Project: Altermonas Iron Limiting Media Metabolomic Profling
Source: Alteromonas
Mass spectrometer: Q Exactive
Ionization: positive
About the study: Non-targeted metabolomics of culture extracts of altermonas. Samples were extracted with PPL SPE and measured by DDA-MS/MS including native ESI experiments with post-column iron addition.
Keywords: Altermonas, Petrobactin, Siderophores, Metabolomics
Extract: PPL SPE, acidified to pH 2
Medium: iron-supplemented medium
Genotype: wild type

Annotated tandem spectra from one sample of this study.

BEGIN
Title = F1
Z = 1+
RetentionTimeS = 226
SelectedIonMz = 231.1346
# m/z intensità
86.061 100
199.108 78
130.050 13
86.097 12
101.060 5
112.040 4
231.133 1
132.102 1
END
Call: Ion C10H19N2O4+, likely [M+H]+ of C10H18N2O4; structure open. Class: Carboxylic acids and derivatives. (p = 0.91).
Annotated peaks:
231.133 precursor
199.108 C9H15N2O3+ loss of CH4O
130.050 C5H8NO3+
112.040 C5H6NO2+
101.060 C5H9O2+
86.097 C5H12N+
86.061 C4H8NO+

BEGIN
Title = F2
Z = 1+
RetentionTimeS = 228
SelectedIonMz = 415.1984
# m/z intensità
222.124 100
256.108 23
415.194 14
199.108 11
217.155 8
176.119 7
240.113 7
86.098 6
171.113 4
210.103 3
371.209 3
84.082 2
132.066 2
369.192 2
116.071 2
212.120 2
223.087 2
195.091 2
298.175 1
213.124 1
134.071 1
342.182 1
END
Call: Ion C21H27N4O5+, likely [M+H]+ of C21H26N4O5; structure open. Class: Carboxylic acids and derivatives. (p = 0.97).
Annotated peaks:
415.194 precursor
256.108 C14H14N3O2+
240.113 C14H14N3O+
222.124 C11H16N3O2+
217.155 C10H21N2O3+
199.108 C9H15N2O3+
176.119 C10H14N3+

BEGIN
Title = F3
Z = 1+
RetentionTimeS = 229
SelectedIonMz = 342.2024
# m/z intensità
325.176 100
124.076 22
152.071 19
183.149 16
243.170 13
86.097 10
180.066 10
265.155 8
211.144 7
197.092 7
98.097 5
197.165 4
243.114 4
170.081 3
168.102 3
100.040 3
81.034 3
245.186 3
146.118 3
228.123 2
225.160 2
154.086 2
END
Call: The ion is C16H28N3O5+. Class: Carboxylic acids and derivatives. (p = 0.96).
Annotated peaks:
325.176 C16H25N2O5+ loss of NH3
265.155 C14H21N2O3+ loss of C2H7NO2
243.170 C12H23N2O3+ loss of C4H5NO2
211.144 C11H19N2O2+
197.165 C11H21N2O+
197.092 C9H13N2O3+
183.149 C10H19N2O+
180.066 C9H10NO3+
152.071 C8H10NO2+
124.076 C7H10NO+
98.097 C6H12N+
86.097 C5H12N+

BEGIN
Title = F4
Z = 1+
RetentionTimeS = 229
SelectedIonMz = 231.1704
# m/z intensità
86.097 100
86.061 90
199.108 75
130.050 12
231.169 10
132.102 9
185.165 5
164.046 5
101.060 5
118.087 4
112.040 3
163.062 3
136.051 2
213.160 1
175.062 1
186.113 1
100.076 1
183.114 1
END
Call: Ion C11H23N2O3+, likely [M+H]+ of C11H22N2O3; structure open. Class: Carboxylic acids and derivatives. (p = 0.97).
Annotated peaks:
231.169 precursor
185.165 C10H21N2O+ loss of CH2O2
132.102 C6H14NO2+ loss of C5H9NO
130.050 C5H8NO3+
101.060 C5H9O2+
86.097 C5H12N+
86.061 C4H8NO+

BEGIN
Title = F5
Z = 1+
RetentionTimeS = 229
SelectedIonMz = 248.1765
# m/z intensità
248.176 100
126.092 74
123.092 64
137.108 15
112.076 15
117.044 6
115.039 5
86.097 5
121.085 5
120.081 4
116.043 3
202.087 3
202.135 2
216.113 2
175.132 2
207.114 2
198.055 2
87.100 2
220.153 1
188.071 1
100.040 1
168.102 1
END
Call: The ion is C14H22N3O+. (p = 0.97).
Annotated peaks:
248.176 precursor
137.108 C8H13N2+
126.092 C7H12NO+
123.092 C7H11N2+
120.081 C8H10N+
112.076 C6H10NO+
86.097 C5H12N+

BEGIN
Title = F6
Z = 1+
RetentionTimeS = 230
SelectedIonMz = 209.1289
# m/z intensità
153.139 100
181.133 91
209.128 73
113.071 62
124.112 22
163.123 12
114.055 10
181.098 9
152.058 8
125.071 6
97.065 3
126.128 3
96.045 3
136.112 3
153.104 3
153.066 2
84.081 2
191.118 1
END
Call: The ion is C11H17N2O2+. (p = 0.94).
Annotated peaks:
209.128 precursor
181.133 C10H17N2O+ loss of CO
181.098 C9H13N2O2+ loss of C2H4
163.123 C10H15N2+ loss of CH2O2
153.139 C9H17N2+ loss of C2O2
125.071 C6H9N2O+ loss of C5H8O
124.112 C8H14N+ loss of C3H3NO2
114.055 C5H8NO2+ loss of C6H9N
113.071 C5H9N2O+ loss of C6H8O

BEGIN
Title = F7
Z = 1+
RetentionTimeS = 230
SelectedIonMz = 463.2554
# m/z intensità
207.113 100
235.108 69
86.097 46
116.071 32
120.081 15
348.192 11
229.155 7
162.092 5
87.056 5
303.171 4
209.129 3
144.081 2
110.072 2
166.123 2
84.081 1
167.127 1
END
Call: Ion C23H35N4O6+, likely [M+H]+ of C23H34N4O6; structure open. Class: Polypeptides. (p = 1.00).
Annotated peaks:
348.192 C18H26N3O4+
303.171 C17H23N2O3+
235.108 C12H15N2O3+
229.155 C11H21N2O3+
207.113 C11H15N2O2+
162.092 C10H12NO+
120.081 C8H10N+
116.071 C5H10NO2+
87.056 C3H7N2O+
86.097 C5H12N+
Candidates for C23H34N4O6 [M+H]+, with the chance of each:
CCC(C)C(NC(=O)C(Cc1ccccc1)NC(=O)C(N)CO)C(=O)N1CCCC1C(=O)O (in silico) 0.07
CC(C)CC(NC(=O)C(Cc1ccccc1)NC(=O)C(N)CO)C(=O)N1CCCC1C(=O)O (in silico) 0.07
other 0.86

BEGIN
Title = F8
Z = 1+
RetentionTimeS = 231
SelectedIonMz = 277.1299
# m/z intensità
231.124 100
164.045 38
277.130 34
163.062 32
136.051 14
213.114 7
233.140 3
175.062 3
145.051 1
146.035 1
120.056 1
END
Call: The ion is C13H17N4O3+. Class: Carboxylic acids and derivatives. (p = 0.95).
Annotated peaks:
277.130 precursor
231.124 C12H15N4O+ loss of CH2O2
213.114 C12H13N4+ loss of CH2O2 + H2O
164.045 C7H6N3O2+
163.062 C7H7N4O+
136.051 C6H6N3O+

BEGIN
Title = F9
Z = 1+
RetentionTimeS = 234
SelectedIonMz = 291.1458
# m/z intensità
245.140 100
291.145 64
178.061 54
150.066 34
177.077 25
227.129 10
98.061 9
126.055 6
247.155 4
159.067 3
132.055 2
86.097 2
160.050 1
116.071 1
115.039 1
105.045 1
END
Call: Ion C14H19N4O3+, likely [M+H]+ of C14H18N4O3; structure open. Class: Carboxylic acids and derivatives. (p = 0.98).
Annotated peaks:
291.145 precursor
247.155 C13H19N4O+ loss of CO2
245.140 C13H17N4O+ loss of CH2O2
227.129 C13H15N4+ loss of CH2O2 + H2O
178.061 C8H8N3O2+
177.077 C8H9N4O+
150.066 C7H8N3O+
126.055 C6H8NO2+
98.061 C5H8NO+

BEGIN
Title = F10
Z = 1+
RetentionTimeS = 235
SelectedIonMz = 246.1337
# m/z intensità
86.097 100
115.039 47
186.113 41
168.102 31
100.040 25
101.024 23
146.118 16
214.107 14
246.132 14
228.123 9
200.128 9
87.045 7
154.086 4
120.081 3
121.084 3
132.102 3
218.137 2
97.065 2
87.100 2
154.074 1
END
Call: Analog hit: 2-(3-carboxypropanoylamino)-3-methylpentanoic acid | CCC(C)C(NC(=O)CCC(=O)O)C(=O)O | [M+H]+ | delta +14.0157 | +CH2. 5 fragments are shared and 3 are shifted. Likely C11H19NO5, observed as [M+H]+. Likely change: one more CH2 (methylated form or homolog). The formula is firmer than the structure.
Annotated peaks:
246.132 precursor
228.123 C11H18NO4+ loss of H2O
214.107 C10H16NO4+ loss of CH4O
200.128 C10H18NO3+ loss of CH2O2
186.113 C9H16NO3+ loss of C2H4O2
168.102 C9H14NO2+ loss of C2H6O3
146.118 C7H16NO2+
132.102 C6H14NO2+
115.039 C5H7O3+
101.024 C4H5O3+
100.040 C4H6NO2+
97.065 C6H9O+
87.045 C4H7O2+
86.097 C5H12N+

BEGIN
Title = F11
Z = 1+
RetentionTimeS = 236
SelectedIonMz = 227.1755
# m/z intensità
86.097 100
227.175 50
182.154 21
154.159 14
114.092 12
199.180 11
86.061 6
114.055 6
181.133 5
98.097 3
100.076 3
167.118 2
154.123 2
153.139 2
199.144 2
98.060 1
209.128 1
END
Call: The ion is C12H23N2O2+. Class: Carboxylic acids and derivatives. (p = 1.00).
Annotated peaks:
227.175 precursor
199.180 C11H23N2O+ loss of CO
182.154 C11H20NO+ loss of CH3NO
181.133 C10H17N2O+ loss of C2H6O
154.159 C10H20N+ loss of C2H3NO2
114.092 C6H12NO+
114.055 C5H8NO2+
86.097 C5H12N+
86.061 C4H8NO+

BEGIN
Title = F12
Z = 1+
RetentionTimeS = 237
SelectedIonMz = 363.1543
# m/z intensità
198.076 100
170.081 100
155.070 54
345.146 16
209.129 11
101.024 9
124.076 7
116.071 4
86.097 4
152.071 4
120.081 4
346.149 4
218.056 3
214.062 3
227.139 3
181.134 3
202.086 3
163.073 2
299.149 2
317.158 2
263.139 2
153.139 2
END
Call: Ion C18H23N2O6+, likely [M+H]+ of C18H22N2O6; structure open. Class: Carboxylic acids and derivatives. (p = 0.97).
Annotated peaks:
345.146 C18H21N2O5+ loss of H2O
209.129 C11H17N2O2+
198.076 C9H12NO4+
170.081 C8H12NO3+
155.070 C8H11O3+
124.076 C7H10NO+
116.071 C5H10NO2+
101.024 C4H5O3+
86.097 C5H12N+
Candidates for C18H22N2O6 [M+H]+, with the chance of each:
O=C(O)CCC(=O)N1CCCC1C(=O)NC(Cc1ccccc1)C(=O)O (in silico) 0.19
other 0.81

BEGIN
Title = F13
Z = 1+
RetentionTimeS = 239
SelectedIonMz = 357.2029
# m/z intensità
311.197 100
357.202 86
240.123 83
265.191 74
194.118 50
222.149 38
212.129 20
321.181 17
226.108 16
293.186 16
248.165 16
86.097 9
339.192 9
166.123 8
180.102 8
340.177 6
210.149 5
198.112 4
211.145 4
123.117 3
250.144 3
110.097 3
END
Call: Ion C17H29N2O6+, likely [M+H]+ of C17H28N2O6; structure open. Class: Carboxylic acids and derivatives. (p = 0.95).
Annotated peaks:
357.202 precursor
340.177 C17H26NO6+ loss of NH3
339.192 C17H27N2O5+ loss of H2O
321.181 C17H25N2O4+ loss of 2 H2O
311.197 C16H27N2O4+ loss of CH2O2
293.186 C16H25N2O3+ loss of CH2O2 + H2O
265.191 C15H25N2O2+ loss of C2H4O4
248.165 C15H22NO2+
240.123 C12H18NO4+
226.108 C11H16NO4+
222.149 C13H20NO2+
212.129 C11H18NO3+
210.149 C12H20NO2+
198.112 C10H16NO3+
194.118 C11H16NO2+
180.102 C10H14NO2+
166.123 C10H16NO+
86.097 C5H12N+

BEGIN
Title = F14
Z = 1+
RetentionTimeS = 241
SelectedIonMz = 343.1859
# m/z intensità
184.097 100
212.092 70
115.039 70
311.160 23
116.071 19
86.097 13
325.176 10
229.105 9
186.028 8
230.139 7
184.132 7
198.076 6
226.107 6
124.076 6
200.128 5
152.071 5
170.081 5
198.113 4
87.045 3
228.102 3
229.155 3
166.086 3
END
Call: Ion C16H27N2O6+, likely [M+H]+ of C16H26N2O6; structure open. Class: Carboxylic acids and derivatives. (p = 0.99).
Annotated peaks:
325.176 C16H25N2O5+ loss of H2O
311.160 C15H23N2O5+ loss of CH4O
230.139 C11H20NO4+
226.107 C11H16NO4+
212.092 C10H14NO4+
200.128 C10H18NO3+
198.076 C9H12NO4+
184.097 C9H14NO3+
170.081 C8H12NO3+
152.071 C8H10NO2+
124.076 C7H10NO+
116.071 C5H10NO2+
115.039 C5H7O3+
86.097 C5H12N+

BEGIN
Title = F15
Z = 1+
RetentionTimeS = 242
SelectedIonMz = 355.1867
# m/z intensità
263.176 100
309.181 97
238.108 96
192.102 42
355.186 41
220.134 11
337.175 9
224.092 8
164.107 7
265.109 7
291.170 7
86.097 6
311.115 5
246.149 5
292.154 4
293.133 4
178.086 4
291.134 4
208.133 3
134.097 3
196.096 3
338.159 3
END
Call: Ion C17H27N2O6+, likely [M+H]+ of C17H26N2O6; structure open. Class: Carboxylic acids and derivatives. (p = 0.85).
Annotated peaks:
355.186 precursor
309.181 C16H25N2O4+ loss of CH2O2
292.154 C16H22NO4+ loss of CH5NO2
291.170 C16H23N2O3+ loss of CH2O2 + H2O
265.109 C14H17O5+ loss of C3H10N2O
263.176 C15H23N2O2+ loss of C2H4O4
246.149 C15H20NO2+
238.108 C12H16NO4+
224.092 C11H14NO4+
220.134 C13H18NO2+
192.102 C11H14NO2+
178.086 C10H12NO2+
164.107 C10H14NO+
86.097 C5H12N+

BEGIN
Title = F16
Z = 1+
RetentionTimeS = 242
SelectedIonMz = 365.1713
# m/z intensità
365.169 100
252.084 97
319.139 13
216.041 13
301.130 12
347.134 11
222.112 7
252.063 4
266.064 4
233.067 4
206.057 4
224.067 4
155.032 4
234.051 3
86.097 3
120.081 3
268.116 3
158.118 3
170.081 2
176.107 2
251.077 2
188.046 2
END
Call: No confident match or formula.

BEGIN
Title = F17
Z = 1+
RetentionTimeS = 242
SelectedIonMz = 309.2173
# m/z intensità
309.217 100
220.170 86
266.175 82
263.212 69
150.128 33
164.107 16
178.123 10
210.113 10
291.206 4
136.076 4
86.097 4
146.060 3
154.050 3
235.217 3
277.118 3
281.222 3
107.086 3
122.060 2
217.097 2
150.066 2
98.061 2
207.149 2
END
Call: Ion C17H29N2O3+, likely [M+H]+ of C17H28N2O3; structure open. Class: Carboxylic acids and derivatives. (p = 0.81).
Annotated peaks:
309.217 precursor
291.206 C17H27N2O2+ loss of H2O
266.175 C15H24NO3+ loss of C2H5N
263.212 C16H27N2O+ loss of CH2O2
220.170 C14H22NO+ loss of C3H7NO2
210.113 C11H16NO3+ loss of C6H13N
178.123 C11H16NO+
164.107 C10H14NO+
150.128 C10H16N+
136.076 C8H10NO+
86.097 C5H12N+

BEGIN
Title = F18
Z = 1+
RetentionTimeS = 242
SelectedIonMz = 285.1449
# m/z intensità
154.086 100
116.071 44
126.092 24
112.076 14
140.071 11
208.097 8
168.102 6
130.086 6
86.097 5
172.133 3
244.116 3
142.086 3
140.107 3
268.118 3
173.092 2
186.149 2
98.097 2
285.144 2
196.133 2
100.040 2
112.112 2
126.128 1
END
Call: Ion C13H21N2O5+, likely [M+H]+ of C13H20N2O5; structure open. (p = 0.87).
Annotated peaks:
285.144 precursor
208.097 C11H14NO3+ loss of C2H7NO2
168.102 C9H14NO2+
154.086 C8H12NO2+
140.071 C7H10NO2+
130.086 C6H12NO2+
126.092 C7H12NO+
116.071 C5H10NO2+
112.076 C6H10NO+
86.097 C5H12N+

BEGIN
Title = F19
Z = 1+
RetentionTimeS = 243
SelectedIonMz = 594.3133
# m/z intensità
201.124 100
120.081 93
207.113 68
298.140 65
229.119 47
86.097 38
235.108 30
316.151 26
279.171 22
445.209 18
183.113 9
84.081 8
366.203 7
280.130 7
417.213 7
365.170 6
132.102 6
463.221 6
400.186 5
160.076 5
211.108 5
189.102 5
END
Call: Ion C28H44N5O9+, likely [M+H]+ of C28H43N5O9; structure open. Class: Polypeptides. (p = 0.96).
Annotated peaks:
463.221 C22H31N4O7+
445.209 C22H29N4O6+
366.203 C18H28N3O5+
316.151 C13H22N3O6+
298.140 C13H20N3O5+
280.130 C13H18N3O4+
279.171 C15H23N2O3+
235.108 C12H15N2O3+
229.119 C10H17N2O4+
211.108 C10H15N2O3+
207.113 C11H15N2O2+
201.124 C9H17N2O3+
189.102 C11H13N2O+
183.113 C9H15N2O2+
160.076 C10H10NO+
132.102 C6H14NO2+
120.081 C8H10N+
86.097 C5H12N+
84.081 C5H10N+

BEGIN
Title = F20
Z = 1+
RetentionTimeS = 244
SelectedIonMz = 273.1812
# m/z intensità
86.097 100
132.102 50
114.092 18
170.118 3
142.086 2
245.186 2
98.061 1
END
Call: Ion C13H25N2O4+, likely [M+H]+ of C13H24N2O4; structure open. Class: Carboxylic acids and derivatives. (p = 0.99).
Annotated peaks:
132.102 C6H14NO2+
114.092 C6H12NO+
86.097 C5H12N+

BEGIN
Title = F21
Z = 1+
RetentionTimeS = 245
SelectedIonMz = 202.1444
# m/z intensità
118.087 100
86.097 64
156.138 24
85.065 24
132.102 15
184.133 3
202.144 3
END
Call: Ion C10H20NO3+, likely [M+H]+ of C10H19NO3; structure open. Class: Carboxylic acids and derivatives. (p = 0.99).
Annotated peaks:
202.144 precursor
156.138 C9H18NO+ loss of CH2O2
132.102 C6H14NO2+ loss of C4H6O
118.087 C5H12NO2+ loss of C5H8O
86.097 C5H12N+
85.065 C5H9O+

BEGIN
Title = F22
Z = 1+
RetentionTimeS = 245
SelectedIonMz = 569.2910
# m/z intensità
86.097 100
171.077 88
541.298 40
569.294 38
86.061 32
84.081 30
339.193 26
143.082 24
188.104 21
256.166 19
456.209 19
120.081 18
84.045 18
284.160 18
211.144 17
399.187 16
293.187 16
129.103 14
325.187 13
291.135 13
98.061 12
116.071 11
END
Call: Ion C25H41N6O9+, likely [M+H]+ of C25H40N6O9; structure open. (p = 0.95).
Annotated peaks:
569.294 precursor
541.298 C24H41N6O8+ loss of CO
456.209 C19H30N5O8+
399.187 C17H27N4O7+
339.193 C17H27N2O5+
293.187 C16H25N2O3+
284.160 C13H22N3O4+
256.166 C12H22N3O3+
211.144 C11H19N2O2+
188.104 C7H14N3O3+
171.077 C7H11N2O3+
143.082 C6H11N2O2+
129.103 C6H13N2O+
120.081 C8H10N+
116.071 C5H10NO2+
98.061 C5H8NO+
86.097 C5H12N+
86.061 C4H8NO+
84.081 C5H10N+
84.045 C4H6NO+

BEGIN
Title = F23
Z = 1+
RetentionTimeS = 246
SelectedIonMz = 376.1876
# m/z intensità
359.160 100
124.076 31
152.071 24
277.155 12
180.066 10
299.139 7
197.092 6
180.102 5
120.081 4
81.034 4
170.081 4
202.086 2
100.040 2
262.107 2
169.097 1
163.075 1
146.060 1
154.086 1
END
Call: Best ion formula, uncertain: C19H26N3O5+. (p = 0.86).
Annotated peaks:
359.160 C19H23N2O5+ loss of NH3
299.139 C17H19N2O3+ loss of C2H7NO2
277.155 C15H21N2O3+ loss of C4H5NO2
197.092 C9H13N2O3+
180.102 C10H14NO2+
180.066 C9H10NO3+
152.071 C8H10NO2+
124.076 C7H10NO+
120.081 C8H10N+

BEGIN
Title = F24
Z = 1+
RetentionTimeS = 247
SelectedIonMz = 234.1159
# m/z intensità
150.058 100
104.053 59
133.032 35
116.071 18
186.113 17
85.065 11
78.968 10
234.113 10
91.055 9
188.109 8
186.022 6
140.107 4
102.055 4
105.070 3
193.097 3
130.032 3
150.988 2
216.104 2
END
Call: Ion C10H20NO3S+, likely [M+H]+ of C10H19NO3S; structure open. Class: Carboxylic acids and derivatives. (p = 0.98).
Annotated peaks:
186.113 C9H16NO3+ loss of CH4S
150.058 C5H12NO2S+ loss of C5H8O
140.107 C8H14NO+ loss of C2H6O2S
133.032 C5H9O2S+
116.071 C5H10NO2+
104.053 C4H10NS+
91.055 C7H7+
85.065 C5H9O+

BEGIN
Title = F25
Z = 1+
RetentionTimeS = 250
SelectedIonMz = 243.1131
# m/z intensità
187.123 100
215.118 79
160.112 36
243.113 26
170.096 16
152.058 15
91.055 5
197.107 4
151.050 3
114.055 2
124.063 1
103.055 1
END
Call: The ion is C14H15N2O2+. (p = 0.99).
Annotated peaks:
243.113 precursor
215.118 C13H15N2O+ loss of CO
197.107 C13H13N2+ loss of CH2O2
187.123 C12H15N2+ loss of C2O2
170.096 C12H12N+ loss of C2H3NO2
160.112 C11H14N+ loss of C3HNO2
152.058 C7H8N2O2+•
91.055 C7H7+
